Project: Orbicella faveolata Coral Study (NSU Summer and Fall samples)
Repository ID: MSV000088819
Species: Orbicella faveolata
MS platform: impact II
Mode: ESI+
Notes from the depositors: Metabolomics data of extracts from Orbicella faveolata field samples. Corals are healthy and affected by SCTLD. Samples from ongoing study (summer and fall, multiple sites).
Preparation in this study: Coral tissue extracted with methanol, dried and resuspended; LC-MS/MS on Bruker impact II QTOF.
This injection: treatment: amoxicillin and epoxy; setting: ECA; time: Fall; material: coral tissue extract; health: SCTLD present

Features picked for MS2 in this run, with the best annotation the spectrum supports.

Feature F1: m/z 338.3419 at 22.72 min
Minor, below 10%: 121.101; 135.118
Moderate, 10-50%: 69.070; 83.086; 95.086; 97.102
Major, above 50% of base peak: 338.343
The ion is C22H44NO+. Estimated probability 1.00.
Assigned peaks: 69.070: C5H9+; 83.086: C6H11+; 95.086: C7H11+; 97.102: C7H13+; 121.101: C9H13+; 338.343: C22H44NO+ (precursor)

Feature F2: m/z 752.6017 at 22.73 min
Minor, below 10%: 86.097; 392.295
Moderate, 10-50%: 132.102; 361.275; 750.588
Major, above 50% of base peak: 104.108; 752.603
Tentative composition C44H82NO8+.
Assigned peaks: 104.108: C5H14NO+; 132.102: C6H14NO2+; 392.295: C27H38NO+; 752.603: C44H82NO8+ (precursor)

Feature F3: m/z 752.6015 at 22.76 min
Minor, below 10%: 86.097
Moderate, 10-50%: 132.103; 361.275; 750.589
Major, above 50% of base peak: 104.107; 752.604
Tentative composition C44H82NO8+.
Assigned peaks: 86.097: C5H12N+; 104.107: C5H14NO+; 132.103: C6H14NO2+; 752.604: C44H82NO8+ (precursor)

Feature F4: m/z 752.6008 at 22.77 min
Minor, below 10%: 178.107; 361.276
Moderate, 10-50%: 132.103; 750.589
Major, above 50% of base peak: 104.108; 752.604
Tentative composition C44H82NO8+.
Assigned peaks: 104.108: C5H14NO+; 132.103: C6H14NO2+; 178.107: C7H16NO4+; 752.604: C44H82NO8+ (precursor)

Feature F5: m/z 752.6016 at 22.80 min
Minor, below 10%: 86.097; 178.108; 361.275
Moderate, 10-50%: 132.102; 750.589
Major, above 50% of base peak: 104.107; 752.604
Tentative composition C44H82NO8+.
Assigned peaks: 86.097: C5H12N+; 104.107: C5H14NO+; 132.102: C6H14NO2+; 178.108: C7H16NO4+; 361.275: C23H37O3+; 752.604: C44H82NO8+ (precursor)

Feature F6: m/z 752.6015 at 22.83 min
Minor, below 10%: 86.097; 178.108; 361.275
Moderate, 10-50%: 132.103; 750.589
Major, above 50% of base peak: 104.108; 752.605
Tentative composition C44H82NO8+.
Assigned peaks: 104.108: C5H14NO+; 132.103: C6H14NO2+; 178.108: C7H16NO4+; 361.275: C23H37O3+; 752.605: C44H82NO8+ (precursor)

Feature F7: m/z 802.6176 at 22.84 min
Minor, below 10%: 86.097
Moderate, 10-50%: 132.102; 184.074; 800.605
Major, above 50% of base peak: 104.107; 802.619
Likely formula C48H83NO8 ([M+H]+, ion C48H84NO8+). Estimated probability 0.95.
Assigned peaks: 104.107: C5H14NO+; 132.102: C6H14NO2+; 184.074: C9H12O4+•; 802.619: C48H84NO8+ (precursor)

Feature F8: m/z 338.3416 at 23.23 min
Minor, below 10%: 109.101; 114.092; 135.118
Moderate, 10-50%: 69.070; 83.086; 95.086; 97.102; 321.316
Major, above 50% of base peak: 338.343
C22H43NO, [M+H]+: FA 22:1 amide or an isomer (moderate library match).
Assigned peaks: 69.070: C5H9+; 83.086: C6H11+; 95.086: C7H11+; 97.102: C7H13+; 109.101: C8H13+; 114.092: C6H12NO+; 321.316: C22H41O+ loss of NH3; 338.343: C22H44NO+ (precursor)

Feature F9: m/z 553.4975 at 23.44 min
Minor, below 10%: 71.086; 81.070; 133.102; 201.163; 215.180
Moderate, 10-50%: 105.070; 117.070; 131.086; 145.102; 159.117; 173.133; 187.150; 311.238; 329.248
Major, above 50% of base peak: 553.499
Precursor ion composition C38H65O2+; no structure assigned.
Assigned peaks: 71.086: C5H11+; 81.070: C6H9+; 105.070: C8H9+; 117.070: C9H9+; 131.086: C10H11+; 133.102: C10H13+; 145.102: C11H13+; 159.117: C12H15+; 173.133: C13H17+; 201.163: C15H21+; 215.180: C16H23+; 311.238: C22H31O+; 329.248: C22H33O2+; 553.499: C38H65O2+ (precursor)

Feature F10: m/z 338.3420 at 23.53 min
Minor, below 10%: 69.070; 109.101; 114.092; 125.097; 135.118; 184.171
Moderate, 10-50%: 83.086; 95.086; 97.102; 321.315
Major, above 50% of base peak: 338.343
Tentative: FA 22:1 amide (C22H43NO, [M+H]+). Double-bond position and branching are not determined.
Assigned peaks: 69.070: C5H9+; 83.086: C6H11+; 95.086: C7H11+; 97.102: C7H13+; 109.101: C8H13+; 114.092: C6H12NO+; 321.315: C22H41O+ loss of NH3; 338.343: C22H44NO+ (precursor)
